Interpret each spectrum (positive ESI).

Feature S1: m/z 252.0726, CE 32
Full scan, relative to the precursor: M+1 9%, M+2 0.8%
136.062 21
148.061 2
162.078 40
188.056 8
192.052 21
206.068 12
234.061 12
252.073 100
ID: The ion is C9H10N5O4+. Confidence 1.00. RT = 271 s.
Peaks:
  252.073 C9H10N5O4+ precursor
  234.061 C9H8N5O3+ loss of H2O
  206.068 C8H8N5O2+ loss of CH2O2
  192.052 C7H6N5O2+ loss of C2H4O2
  188.056 C8H6N5O+ loss of CH2O2 + H2O
  162.078 C7H8N5+ loss of C2H2O4
  136.062 C5H6N5+ loss of C4H4O4

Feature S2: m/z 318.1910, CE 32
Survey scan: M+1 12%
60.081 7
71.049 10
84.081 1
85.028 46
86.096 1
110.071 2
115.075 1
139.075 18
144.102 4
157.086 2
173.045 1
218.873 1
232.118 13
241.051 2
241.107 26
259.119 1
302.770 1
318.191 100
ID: CAR 8:1;O2, C15H27NO6, [M+H]+; acylcarnitine by its class-specific fragments. Only the carbons, unsaturation and extra oxygens of the chain are known. RT = 271 s.
Peaks:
  318.191 C15H28NO6+ precursor
  241.107 C12H17O5+ loss of C3H11NO
  232.118 C10H18NO5+ loss of C5H10O
  157.086 C8H13O3+ loss of C7H15NO3
  144.102 C7H14NO2+ loss of C8H14O4
  139.075 C8H11O2+ loss of C7H17NO4
  85.028 C4H5O2+
  71.049 C4H7O+
  60.081 C3H10N+

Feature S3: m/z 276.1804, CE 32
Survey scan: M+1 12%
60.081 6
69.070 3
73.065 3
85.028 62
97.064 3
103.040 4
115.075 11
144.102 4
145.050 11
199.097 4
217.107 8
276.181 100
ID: CAR 6:0;O, C13H25NO5, [M+H]+; acylcarnitine by its class-specific fragments. Only the carbons, unsaturation and extra oxygens of the chain are known. RT = 274 s.
Peaks:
  276.181 C13H26NO5+ precursor
  217.107 C10H17O5+ loss of C3H9N
  199.097 C10H15O4+ loss of C3H11NO
  145.050 C6H9O4+ loss of C7H17NO
  144.102 C7H14NO2+ loss of C6H12O3
  115.075 C6H11O2+ loss of C7H15NO3
  103.040 C4H7O3+ loss of C9H19NO2
  97.064 C6H9O+ loss of C7H17NO4
  85.028 C4H5O2+ loss of C9H21NO3
  73.065 C4H9O+
  69.070 C5H9+
  60.081 C3H10N+

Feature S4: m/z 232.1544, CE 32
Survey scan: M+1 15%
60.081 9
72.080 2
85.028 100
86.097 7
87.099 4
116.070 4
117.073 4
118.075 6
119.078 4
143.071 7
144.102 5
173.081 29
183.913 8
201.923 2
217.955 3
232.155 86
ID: Fragments are those of a acylcarnitine. Mass fits CAR 4:0, C11H21NO4, as [M+H]+. Branching and the place of the chain on the backbone are not determined. RT = 272 s.
Peaks:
  232.155 C11H22NO4+ precursor
  173.081 C8H13O4+ loss of C3H9N
  144.102 C7H14NO2+ loss of C4H8O2
  143.071 C7H11O3+ loss of C4H11NO
  86.097 C5H12N+ loss of C6H10O4
  85.028 C4H5O2+ loss of C7H17NO2
  60.081 C3H10N+ loss of C8H12O4

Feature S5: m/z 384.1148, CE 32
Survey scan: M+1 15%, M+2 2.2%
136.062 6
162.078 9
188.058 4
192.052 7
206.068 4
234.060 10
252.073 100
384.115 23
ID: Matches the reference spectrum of S-N6-succinyladenosine. Formula C14H17N5O8, ion [M+H]+, structure O=C(O)CC(Nc1ncnc2c1ncn2C1OC(CO)C(O)C1O)C(=O)O. Regioisomers cannot be ruled out by MS2. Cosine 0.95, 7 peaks. RT = 271 s.
Peaks:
  384.115 C14H18N5O8+ precursor
  252.073 C9H10N5O4+ from *n1cnc2c(NC(CC(=O)O)C(=O)O)ncnc21
  234.060 C8H12NO7+ loss of C6H6N4O
  206.068 C8H8N5O2+ loss of C6H10O6
  192.052 C7H6N5O2+ loss of C7H12O6
  162.078 C7H8N5+
  136.062 C5H6N5+ protonated adenine

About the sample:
Source: Homo sapiens
Acquired on: Thermo Q Exactive HF-X Orbitrap
Study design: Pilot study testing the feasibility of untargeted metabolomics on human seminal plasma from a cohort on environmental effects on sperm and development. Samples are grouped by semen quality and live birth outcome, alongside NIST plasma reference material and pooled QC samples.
Material: seminal plasma
Birth outcome: Not-live birth
Clinical group: normal semen quality
Sample: seminal quality: NSQ
Data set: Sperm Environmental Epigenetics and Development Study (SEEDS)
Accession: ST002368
